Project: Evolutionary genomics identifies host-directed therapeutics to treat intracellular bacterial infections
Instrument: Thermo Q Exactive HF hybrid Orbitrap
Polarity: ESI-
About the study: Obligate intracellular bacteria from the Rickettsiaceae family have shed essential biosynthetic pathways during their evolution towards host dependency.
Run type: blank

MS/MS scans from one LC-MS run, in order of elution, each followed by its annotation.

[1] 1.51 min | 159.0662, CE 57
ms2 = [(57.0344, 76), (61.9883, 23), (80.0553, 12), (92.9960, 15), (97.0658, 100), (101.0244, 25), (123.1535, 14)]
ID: Ion formula C7H11O4-; adduct and structure open.
Annotated peaks: 101.0244 C4H5O3- (loss of C3H6O); 97.0658 C6H9O- (loss of CH2O3); 57.0344 C3H5O- (loss of C4H6O3)

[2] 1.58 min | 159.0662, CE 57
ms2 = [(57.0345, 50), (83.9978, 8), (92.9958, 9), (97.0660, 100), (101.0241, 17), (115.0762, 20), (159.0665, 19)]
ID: Likely formula C7H12O4 ([M-H]-, ion C7H11O4-).
Annotated peaks: 159.0665 precursor; 115.0762 C6H11O2- (loss of CO2); 101.0241 C4H5O3- (loss of C3H6O); 97.0660 C6H9O- (loss of CH2O3); 57.0345 C3H5O- (loss of C4H6O3)
Candidates for C7H12O4 [M-H]-, with the chance of each: 3-hydroxy-3-methyl-5-oxohexanoic acid, CC(=O)CC(C)(O)CC(=O)O, p=0.04; 4-hydroxy-6-oxoheptanoic acid, CC(=O)CC(O)CCC(=O)O (in silico), p=0.04; 3-hydroxy-2-methyl-5-oxohexanoic acid, CC(=O)CC(O)C(C)C(=O)O, p=0.04; none of these, p=0.88

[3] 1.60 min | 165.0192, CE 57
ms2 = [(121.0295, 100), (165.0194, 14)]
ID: Likely formula C8H6O4 ([M-H]-, ion C8H5O4-).
Annotated peaks: 165.0194 precursor; 121.0295 C7H5O2- (loss of CO2)
